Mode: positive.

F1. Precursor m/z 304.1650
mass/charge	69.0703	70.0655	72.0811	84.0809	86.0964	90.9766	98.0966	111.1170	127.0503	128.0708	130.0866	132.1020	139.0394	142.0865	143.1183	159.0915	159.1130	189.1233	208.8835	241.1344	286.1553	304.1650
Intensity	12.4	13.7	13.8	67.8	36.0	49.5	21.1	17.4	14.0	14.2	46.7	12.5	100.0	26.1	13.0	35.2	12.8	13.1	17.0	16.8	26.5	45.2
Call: Likely formula C16H21N3O3 ([M+H]+, ion C16H22N3O3+). RT = 46 s.
Assigned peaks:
  304.1650: precursor
  286.1553: C16H20N3O2+
  241.1344: C15H17N2O+
  189.1233: C8H17N2O3+
  159.1130: C7H15N2O2+
  159.0915: C10H11N2+
  143.1183: C7H15N2O+
  142.0865: C7H12NO2+
  139.0394: C7H7O3+
  132.1020: C6H14NO2+
  130.0866: C6H12NO2+
  128.0708: C6H10NO2+
  127.0503: C5H7N2O2+
  111.1170: C8H15+
  98.0966: C6H12N+
  86.0964: C5H12N+
  84.0809: C5H10N+
  72.0811: C4H10N+
  70.0655: C4H8N+
  69.0703: C5H9+

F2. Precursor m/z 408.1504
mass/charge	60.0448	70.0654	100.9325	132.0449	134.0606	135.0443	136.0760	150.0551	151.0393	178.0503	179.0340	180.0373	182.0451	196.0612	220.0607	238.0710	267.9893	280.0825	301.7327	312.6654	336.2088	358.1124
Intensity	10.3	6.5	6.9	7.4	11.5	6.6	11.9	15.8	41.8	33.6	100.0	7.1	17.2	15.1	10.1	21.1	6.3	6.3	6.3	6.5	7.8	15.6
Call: Composition C16H26NO11+; not identified further. Likely class: Organooxygen compounds. RT = 73 s.
Assigned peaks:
  358.1124: C15H20NO9+
  280.0825: C13H14NO6+
  220.0607: C11H10NO4+
  196.0612: C9H10NO4+
  182.0451: C8H8NO4+
  179.0340: C9H7O4+
  178.0503: C9H8NO3+
  151.0393: C8H7O3+
  150.0551: C8H8NO2+
  136.0760: C8H10NO+
  135.0443: C8H7O2+
  134.0606: C8H8NO+
  132.0449: C8H6NO+
  70.0654: C4H8N+
  60.0448: C2H6NO+

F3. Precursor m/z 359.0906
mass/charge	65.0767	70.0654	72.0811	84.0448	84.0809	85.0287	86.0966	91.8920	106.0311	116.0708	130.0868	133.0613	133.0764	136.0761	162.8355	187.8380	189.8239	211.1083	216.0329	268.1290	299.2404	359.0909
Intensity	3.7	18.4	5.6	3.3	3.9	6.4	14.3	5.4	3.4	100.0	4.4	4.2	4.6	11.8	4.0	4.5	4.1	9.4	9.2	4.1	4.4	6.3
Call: Likely formula C14H18N2O7S ([M+H]+, ion C14H19N2O7S+). RT = 56 s.
Assigned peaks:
  359.0909: precursor
  216.0329: C8H10NO4S+
  211.1083: C10H15N2O3+
  136.0761: C8H10NO+
  133.0764: C8H9N2+
  133.0613: C4H9N2O3+
  130.0868: C6H12NO2+
  116.0708: C5H10NO2+
  86.0966: C5H12N+
  85.0287: C4H5O2+
  72.0811: C4H10N+
  70.0654: C4H8N+
Possible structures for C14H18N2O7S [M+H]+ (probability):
  NC(Cc1ccc(OS(=O)(=O)O)cc1)C(=O)N1CCCC1C(=O)O (in silico), p=21%
  not listed, p=79%

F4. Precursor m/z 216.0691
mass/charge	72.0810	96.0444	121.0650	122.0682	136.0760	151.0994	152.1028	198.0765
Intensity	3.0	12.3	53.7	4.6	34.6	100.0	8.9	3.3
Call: Likely formula C9H13NO3S ([M+H]+, ion C9H14NO3S+). RT = 54 s.
Assigned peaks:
  151.0994: C9H13NO+•
  136.0760: C8H10NO+
  121.0650: C8H9O+
  96.0444: C5H6NO+
Possible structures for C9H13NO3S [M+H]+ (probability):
  (4-methoxy-3,5-dimethyl-2-pyridinyl)methanesulfinic acid, COc1c(C)cnc(CS(=O)O)c1C, p=11%
  not listed, p=89%

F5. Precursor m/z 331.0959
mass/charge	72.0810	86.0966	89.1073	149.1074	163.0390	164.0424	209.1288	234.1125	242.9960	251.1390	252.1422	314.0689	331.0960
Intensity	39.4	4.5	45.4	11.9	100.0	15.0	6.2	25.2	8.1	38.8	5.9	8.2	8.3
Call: Likely formula C13H18N2O6S ([M+H]+, ion C13H19N2O6S+). Likely class: Organic sulfuric acids and derivatives. RT = 81 s.
Assigned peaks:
  331.0960: precursor
  314.0689: C13H16NO6S+
  251.1390: C13H19N2O3+
  242.9960: C9H7O6S+
  234.1125: C13H16NO3+
  209.1288: C11H17N2O2+
  163.0390: C9H7O3+
  149.1074: C9H13N2+
  89.1073: C4H13N2+
  86.0966: C5H12N+
  72.0810: C4H10N+
Possible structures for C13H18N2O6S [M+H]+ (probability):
  NCCCCN=C(O)C=Cc1ccc(O)c(OS(=O)(=O)O)c1, p=27%
  not listed, p=73%

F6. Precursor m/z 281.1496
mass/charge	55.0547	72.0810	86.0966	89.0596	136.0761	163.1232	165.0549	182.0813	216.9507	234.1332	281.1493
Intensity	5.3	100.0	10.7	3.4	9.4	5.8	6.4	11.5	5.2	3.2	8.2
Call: Neutral formula C14H20N2O4 ([M+H]+); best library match Val-Tyr, SMILES CC(C)C(N)C(=O)NC(Cc1ccc(O)cc1)C(=O)O. RT = 80 s.
Assigned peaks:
  281.1493: precursor
  182.0813: C9H12NO3+ (piece *NC(Cc1ccc(O)cc1)C(=O)O)
  165.0549: C9H9O3+ (piece *C(Cc1ccc(O)cc1)C(=O)O)
  136.0761: C8H10NO+ tyrosine immonium
  72.0810: C4H10N+ valine immonium
  55.0547: C4H7+

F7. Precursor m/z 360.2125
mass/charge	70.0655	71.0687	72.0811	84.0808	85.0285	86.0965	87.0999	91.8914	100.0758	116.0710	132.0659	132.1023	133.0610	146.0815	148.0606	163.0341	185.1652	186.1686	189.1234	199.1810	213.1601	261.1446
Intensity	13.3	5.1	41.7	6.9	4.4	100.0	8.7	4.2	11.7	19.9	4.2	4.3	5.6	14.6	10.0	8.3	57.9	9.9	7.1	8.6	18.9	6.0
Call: Likely formula C16H29N3O6 ([M+H]+, ion C16H30N3O6+). RT = 48 s.
Assigned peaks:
  261.1446: C11H21N2O5+
  213.1601: C11H21N2O2+
  199.1810: C11H23N2O+
  189.1234: C8H17N2O3+
  185.1652: C10H21N2O+
  148.0606: C5H10NO4+
  146.0815: C6H12NO3+
  133.0610: C4H9N2O3+
  132.1023: C6H14NO2+
  132.0659: C5H10NO3+
  116.0710: C5H10NO2+
  100.0758: C5H10NO+
  86.0965: C5H12N+
  85.0285: C4H5O2+
  84.0808: C5H10N+
  72.0811: C4H10N+
  70.0655: C4H8N+
Possible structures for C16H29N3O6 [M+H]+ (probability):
  Leu-Val-Glu, CC(C)CC(N)C(=O)NC(C(=O)NC(CCC(=O)O)C(=O)O)C(C)C, p=7%
  Val-Leu-Glu, CC(C)CC(NC(=O)C(N)C(C)C)C(=O)NC(CCC(=O)O)C(=O)O, p=6%
  not listed, p=87%

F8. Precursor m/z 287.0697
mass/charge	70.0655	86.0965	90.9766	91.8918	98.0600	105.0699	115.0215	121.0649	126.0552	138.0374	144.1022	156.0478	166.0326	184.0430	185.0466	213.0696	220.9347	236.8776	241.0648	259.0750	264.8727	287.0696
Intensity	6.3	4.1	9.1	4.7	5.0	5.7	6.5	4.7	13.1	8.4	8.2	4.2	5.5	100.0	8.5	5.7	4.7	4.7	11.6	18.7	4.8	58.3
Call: Composition C11H15N2O5S+; not identified further. RT = 47 s.
Assigned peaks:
  287.0696: precursor
  259.0750: C10H15N2O4S+
  241.0648: C10H13N2O3S+
  213.0696: C9H13N2O2S+
  184.0430: C8H10NO2S+
  166.0326: C8H8NOS+
  156.0478: C7H10NOS+
  138.0374: C7H8NS+
  126.0552: C6H8NO2+
  121.0649: C8H9O+
  115.0215: C5H7OS+
  105.0699: C8H9+
  98.0600: C5H8NO+
  86.0965: C5H12N+
  70.0655: C4H8N+

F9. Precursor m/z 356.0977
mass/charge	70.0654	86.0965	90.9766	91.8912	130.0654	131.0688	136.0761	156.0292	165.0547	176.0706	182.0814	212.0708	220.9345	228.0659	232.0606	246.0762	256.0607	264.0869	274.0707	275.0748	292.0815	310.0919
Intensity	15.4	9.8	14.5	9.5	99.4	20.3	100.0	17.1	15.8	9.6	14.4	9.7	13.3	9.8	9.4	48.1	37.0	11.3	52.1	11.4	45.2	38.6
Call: Composition C15H18NO9+; not identified further. Likely class: Carboxylic acids and derivatives. RT = 83 s.
Assigned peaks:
  310.0919: C14H16NO7+
  292.0815: C14H14NO6+
  274.0707: C14H12NO5+
  264.0869: C13H14NO5+
  256.0607: C14H10NO4+
  246.0762: C13H12NO4+
  232.0606: C12H10NO4+
  228.0659: C13H10NO3+
  212.0708: C13H10NO2+
  182.0814: C9H12NO3+
  176.0706: C10H10NO2+
  165.0547: C9H9O3+
  156.0292: C6H6NO4+
  136.0761: C8H10NO+
  130.0654: C9H8N+
  86.0965: C5H12N+
  70.0654: C4H8N+

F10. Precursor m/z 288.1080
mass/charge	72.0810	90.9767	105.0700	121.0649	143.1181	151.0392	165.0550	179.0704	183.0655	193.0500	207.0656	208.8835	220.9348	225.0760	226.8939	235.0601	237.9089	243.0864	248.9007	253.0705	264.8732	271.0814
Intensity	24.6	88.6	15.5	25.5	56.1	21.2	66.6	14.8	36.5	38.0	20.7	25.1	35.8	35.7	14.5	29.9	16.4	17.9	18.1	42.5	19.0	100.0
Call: Composition C12H18NO7+; not identified further. RT = 58 s.
Assigned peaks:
  271.0814: C12H15O7+
  253.0705: C12H13O6+
  243.0864: C11H15O6+
  235.0601: C12H11O5+
  225.0760: C11H13O5+
  207.0656: C11H11O4+
  193.0500: C10H9O4+
  183.0655: C9H11O4+
  179.0704: C10H11O3+
  165.0550: C9H9O3+
  151.0392: C8H7O3+
  121.0649: C8H9O+
  105.0700: C8H9+

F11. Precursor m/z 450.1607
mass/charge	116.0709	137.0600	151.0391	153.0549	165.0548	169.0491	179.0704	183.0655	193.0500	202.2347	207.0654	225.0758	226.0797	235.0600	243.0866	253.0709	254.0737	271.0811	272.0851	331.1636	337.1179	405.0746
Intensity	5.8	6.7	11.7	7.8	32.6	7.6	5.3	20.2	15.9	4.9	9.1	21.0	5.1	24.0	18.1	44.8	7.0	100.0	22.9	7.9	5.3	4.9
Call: Likely formula C18H24O12 ([M+NH4]+, ion C18H28NO12+). RT = 63 s.
Assigned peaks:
  271.0811: C12H15O7+
  253.0709: C12H13O6+
  243.0866: C11H15O6+
  235.0600: C12H11O5+
  225.0758: C11H13O5+
  207.0654: C11H11O4+
  193.0500: C10H9O4+
  183.0655: C9H11O4+
  179.0704: C10H11O3+
  169.0491: C8H9O4+
  165.0548: C9H9O3+
  153.0549: C8H9O3+
  151.0391: C8H7O3+
  137.0600: C8H9O2+

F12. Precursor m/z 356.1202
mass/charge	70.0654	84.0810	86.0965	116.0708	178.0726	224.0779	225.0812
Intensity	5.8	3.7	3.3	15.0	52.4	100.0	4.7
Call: Likely formula C13H17N5O7 ([M+H]+, ion C13H18N5O7+). RT = 50 s.
Assigned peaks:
  224.0779: C8H10N5O3+
  178.0726: C7H8N5O+
  116.0708: C5H10NO2+
  70.0654: C4H8N+
Possible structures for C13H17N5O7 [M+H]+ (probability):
  CC(Nc1nc(O)c2ncn(C3OC(CO)C(O)C3O)c2n1)C(=O)O, p=39%
  CC(C(=O)O)C12N=CN(C3OC(CO)C(O)C3O)C1=NC(=N)NC2=O, p=4%
  not listed, p=57%

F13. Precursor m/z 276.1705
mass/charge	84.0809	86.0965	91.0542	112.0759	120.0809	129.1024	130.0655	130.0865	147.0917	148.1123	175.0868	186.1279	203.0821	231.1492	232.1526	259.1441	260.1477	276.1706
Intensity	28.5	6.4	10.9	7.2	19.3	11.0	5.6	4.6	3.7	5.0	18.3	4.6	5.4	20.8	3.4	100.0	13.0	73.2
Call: Composition C15H22N3O2+; not identified further. Likely class: Carboxylic acids and derivatives. RT = 41 s.
Assigned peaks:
  276.1706: precursor
  259.1441: C15H19N2O2+
  231.1492: C14H19N2O+
  203.0821: C11H11N2O2+
  186.1279: C13H16N+
  175.0868: C10H11N2O+
  148.1123: C10H14N+
  130.0865: C6H12NO2+
  130.0655: C9H8N+
  129.1024: C6H13N2O+
  120.0809: C8H10N+
  112.0759: C6H10NO+
  91.0542: C7H7+
  86.0965: C5H12N+
  84.0809: C5H10N+
Possible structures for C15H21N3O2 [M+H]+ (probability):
  3-(4-aminobutyl)-6-benzylpiperazine-2,5-dione, NCCCCC1NC(=O)C(Cc2ccccc2)NC1=O, p=41%
  not listed, p=59%

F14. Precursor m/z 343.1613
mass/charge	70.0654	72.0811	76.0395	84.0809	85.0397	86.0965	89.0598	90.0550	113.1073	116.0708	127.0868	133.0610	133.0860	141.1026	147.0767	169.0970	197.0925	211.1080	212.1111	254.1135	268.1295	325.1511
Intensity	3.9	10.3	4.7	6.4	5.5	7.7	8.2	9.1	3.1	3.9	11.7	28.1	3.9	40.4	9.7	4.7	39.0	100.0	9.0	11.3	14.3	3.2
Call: Likely formula C14H22N4O6 ([M+H]+, ion C14H23N4O6+). RT = 54 s.
Assigned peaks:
  268.1295: C12H18N3O4+
  254.1135: C11H16N3O4+
  211.1080: C10H15N2O3+
  197.0925: C9H13N2O3+
  169.0970: C8H13N2O2+
  147.0767: C5H11N2O3+
  141.1026: C7H13N2O+
  133.0610: C4H9N2O3+
  127.0868: C6H11N2O+
  90.0550: C3H8NO2+
  89.0598: C4H9O2+
  86.0965: C5H12N+
  85.0397: C3H5N2O+
  84.0809: C5H10N+
  76.0395: C2H6NO2+
  72.0811: C4H10N+

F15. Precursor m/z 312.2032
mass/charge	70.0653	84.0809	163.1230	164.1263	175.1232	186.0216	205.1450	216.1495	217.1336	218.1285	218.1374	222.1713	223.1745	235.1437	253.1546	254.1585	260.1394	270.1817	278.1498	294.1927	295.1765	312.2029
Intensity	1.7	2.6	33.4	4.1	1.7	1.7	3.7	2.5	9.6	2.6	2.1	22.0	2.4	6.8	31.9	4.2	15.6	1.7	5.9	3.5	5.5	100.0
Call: Formula only (level 4): C14H25N5O3, [M+H]+. RT = 46 s.
Assigned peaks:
  312.2029: precursor
  295.1765: C14H23N4O3+
  294.1927: C14H24N5O2+
  270.1817: C13H24N3O3+
  253.1546: C13H21N2O3+
  235.1437: C13H19N2O2+
  222.1713: C11H20N5+
  218.1285: C12H16N3O+
  217.1336: C13H17N2O+
  216.1495: C13H18N3+
  205.1450: C11H17N4+
  175.1232: C11H15N2+
  163.1230: C10H15N2+
  84.0809: C5H10N+
  70.0653: C4H8N+

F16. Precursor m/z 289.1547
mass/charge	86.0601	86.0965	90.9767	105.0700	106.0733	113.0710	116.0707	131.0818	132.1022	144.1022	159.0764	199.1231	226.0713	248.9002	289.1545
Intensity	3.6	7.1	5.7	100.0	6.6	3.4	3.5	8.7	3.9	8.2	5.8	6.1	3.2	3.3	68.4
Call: Composition C16H21N2O3+; not identified further. RT = 45 s.
Assigned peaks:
  289.1545: precursor
  199.1231: C13H15N2+
  159.0764: C6H11N2O3+
  144.1022: C7H14NO2+
  131.0818: C5H11N2O2+
  105.0700: C8H9+
  86.0965: C5H12N+

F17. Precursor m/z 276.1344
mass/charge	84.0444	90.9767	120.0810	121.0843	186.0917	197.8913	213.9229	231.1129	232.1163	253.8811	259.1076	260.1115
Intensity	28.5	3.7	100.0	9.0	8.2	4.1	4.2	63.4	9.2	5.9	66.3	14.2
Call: Composition C14H18N3O3+; not identified further. Likely class: Carboxylic acids and derivatives. RT = 82 s.
Assigned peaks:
  259.1076: C14H15N2O3+
  231.1129: C13H15N2O2+
  186.0917: C12H12NO+
  120.0810: C8H10N+
  84.0444: C4H6NO+
Possible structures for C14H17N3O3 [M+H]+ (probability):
  Cyclo(S-Phe-S-Gln), NC(=O)CCC1NC(=O)C(Cc2ccccc2)NC1=O, p=30%
  not listed, p=70%

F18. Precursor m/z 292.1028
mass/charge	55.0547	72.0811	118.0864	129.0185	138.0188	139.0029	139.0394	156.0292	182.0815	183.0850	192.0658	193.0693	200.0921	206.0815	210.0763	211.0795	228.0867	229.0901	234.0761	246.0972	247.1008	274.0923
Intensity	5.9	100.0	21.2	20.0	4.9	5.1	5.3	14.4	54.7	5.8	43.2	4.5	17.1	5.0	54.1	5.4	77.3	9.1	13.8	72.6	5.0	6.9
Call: Composition C11H18NO8+; not identified further. RT = 55 s.
Assigned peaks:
  274.0923: C11H16NO7+
  246.0972: C10H16NO6+
  228.0867: C10H14NO5+
  210.0763: C10H12NO4+
  200.0921: C9H14NO4+
  192.0658: C10H10NO3+
  182.0815: C9H12NO3+
  156.0292: C6H6NO4+
  139.0394: C7H7O3+
  138.0188: C6H4NO3+
  129.0185: C5H5O4+
  118.0864: C5H12NO2+
  72.0811: C4H10N+
  55.0547: C4H7+

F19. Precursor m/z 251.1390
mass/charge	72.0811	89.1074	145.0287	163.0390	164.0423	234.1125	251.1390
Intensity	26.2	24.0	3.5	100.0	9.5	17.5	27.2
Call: Level 3: C13H18N2O3 | [M+H]+ | Caffeoyl putrescin or isomer | c1c(C=CC(=O)NCCCCN)ccc(O)c1O. Compound class: Phenylpropanoids and polyketides / Cinnamic acids and derivatives. RT = 48 s.
Assigned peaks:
  251.1390: precursor
  234.1125: C13H16NO3+
  163.0390: C9H7O3+
  89.1074: C4H13N2+
  72.0811: C4H10N+

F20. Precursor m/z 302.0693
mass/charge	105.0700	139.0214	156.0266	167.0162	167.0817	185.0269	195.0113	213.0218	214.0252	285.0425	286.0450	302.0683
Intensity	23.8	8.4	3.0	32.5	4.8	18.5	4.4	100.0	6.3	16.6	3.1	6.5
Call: Composition C12H16NO6S+; not identified further. Likely class: Carboxylic acids and derivatives. RT = 67 s.
Assigned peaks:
  302.0683: precursor
  285.0425: C12H13O6S+
  213.0218: C9H9O4S+
  195.0113: C9H7O3S+
  185.0269: C8H9O3S+
  167.0162: C8H7O2S+
  139.0214: C7H7OS+
  105.0700: C8H9+

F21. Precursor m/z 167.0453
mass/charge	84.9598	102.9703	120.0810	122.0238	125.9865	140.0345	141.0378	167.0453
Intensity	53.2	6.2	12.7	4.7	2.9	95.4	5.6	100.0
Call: Likely formula C7H6N2O3 ([M+H]+, ion C7H7N2O3+). Likely class: Pyridines and derivatives. RT = 50 s.
Assigned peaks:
  167.0453: precursor
  140.0345: C6H6NO3+
  122.0238: C6H4NO2+
Possible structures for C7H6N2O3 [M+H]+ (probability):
  6-carbamoylpyridine-2-carboxylic acid, NC(=O)c1cccc(C(=O)O)n1, p=12%
  2-carbamoylpyridine-4-carboxylic acid, NC(=O)c1cc(C(=O)O)ccn1, p=8%
  not listed, p=80%

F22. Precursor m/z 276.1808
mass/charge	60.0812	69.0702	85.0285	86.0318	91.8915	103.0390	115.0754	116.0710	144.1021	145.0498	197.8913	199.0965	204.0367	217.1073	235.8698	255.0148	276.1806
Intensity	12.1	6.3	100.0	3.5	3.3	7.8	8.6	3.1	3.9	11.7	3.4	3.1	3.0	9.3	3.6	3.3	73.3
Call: Fragments are those of a acylcarnitine. Mass fits CAR 6:0;O, C13H25NO5, as [M+H]+. RT = 70 s.
Assigned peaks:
  276.1806: precursor
  217.1073: C10H17O5+
  145.0498: C6H9O4+
  115.0754: C6H11O2+
  103.0390: C4H7O3+
  85.0285: C4H5O2+
  69.0702: C5H9+
  60.0812: C3H10N+

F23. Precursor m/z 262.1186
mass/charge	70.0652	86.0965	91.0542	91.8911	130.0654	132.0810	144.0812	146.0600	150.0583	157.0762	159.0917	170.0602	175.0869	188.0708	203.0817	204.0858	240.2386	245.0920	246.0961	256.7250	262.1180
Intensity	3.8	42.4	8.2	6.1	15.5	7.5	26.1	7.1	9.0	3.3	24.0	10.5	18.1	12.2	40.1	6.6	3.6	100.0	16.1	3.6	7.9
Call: Likely formula C13H15N3O3 ([M+H]+, ion C13H16N3O3+). RT = 78 s.
Assigned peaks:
  262.1180: precursor
  245.0920: C13H13N2O3+
  203.0817: C11H11N2O2+
  188.0708: C11H10NO2+
  175.0869: C10H11N2O+
  170.0602: C11H8NO+
  159.0917: C10H11N2+
  146.0600: C9H8NO+
  144.0812: C10H10N+
  132.0810: C9H10N+
  130.0654: C9H8N+
  91.0542: C7H7+
  86.0965: C5H12N+
Possible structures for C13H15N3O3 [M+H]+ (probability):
  Trp-gly, NC(Cc1c[nH]c2ccccc12)C(=O)NCC(=O)O, p=21%
  not listed, p=79%

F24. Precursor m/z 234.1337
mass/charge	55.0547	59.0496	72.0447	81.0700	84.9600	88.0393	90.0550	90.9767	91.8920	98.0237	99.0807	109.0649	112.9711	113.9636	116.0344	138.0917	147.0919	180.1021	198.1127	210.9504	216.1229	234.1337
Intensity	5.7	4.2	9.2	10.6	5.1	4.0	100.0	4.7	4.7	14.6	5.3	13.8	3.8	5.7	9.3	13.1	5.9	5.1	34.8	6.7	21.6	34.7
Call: Likely formula C10H19NO5 ([M+H]+, ion C10H20NO5+). RT = 82 s.
Assigned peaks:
  234.1337: precursor
  216.1229: C10H18NO4+
  198.1127: C10H16NO3+
  180.1021: C10H14NO2+
  138.0917: C8H12NO+
  116.0344: C4H6NO3+
  109.0649: C7H9O+
  99.0807: C6H11O+
  98.0237: C4H4NO2+
  90.0550: C3H8NO2+
  88.0393: C3H6NO2+
  81.0700: C6H9+
  72.0447: C3H6NO+
  59.0496: C3H7O+
  55.0547: C4H7+
Possible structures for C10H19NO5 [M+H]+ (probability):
  CC(O)C(C)(C)C(O)C(=O)NCCC(=O)O, p=20%
  CCC(C)(CO)C(O)C(=O)NCCC(=O)O (in silico), p=10%
  CC(C)(CCO)C(O)C(=O)NCCC(=O)O, p=3%
  not listed, p=67%

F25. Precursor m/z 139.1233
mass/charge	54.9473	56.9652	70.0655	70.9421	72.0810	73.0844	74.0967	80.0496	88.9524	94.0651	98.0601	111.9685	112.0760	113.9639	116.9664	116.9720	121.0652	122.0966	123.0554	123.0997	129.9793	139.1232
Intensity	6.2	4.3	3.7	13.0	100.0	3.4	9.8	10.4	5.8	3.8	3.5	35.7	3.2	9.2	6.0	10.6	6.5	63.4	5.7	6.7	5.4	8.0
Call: Likely formula C8H14N2 ([M+H]+, ion C8H15N2+). RT = 73 s.
Assigned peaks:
  139.1232: precursor
  122.0966: C8H12N+
  80.0496: C5H6N+
  74.0967: C4H12N+
  72.0810: C4H10N+
Possible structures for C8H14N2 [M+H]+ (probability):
  4-pyrrol-1-ylbutan-1-amine, NCCCCn1cccc1, p=41%
  not listed, p=59%

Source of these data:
Sample origin: Homo sapiens
Instrument: Q Exactive
Preparation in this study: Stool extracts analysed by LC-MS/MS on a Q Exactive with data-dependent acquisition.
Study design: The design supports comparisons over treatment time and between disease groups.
Clinical group: Crohn's disease
Material: feces
Time: week 14
Title: Untargeted Metabolomics Samples UCSD
Tags: untargeted metabolomics, LCMS
Repository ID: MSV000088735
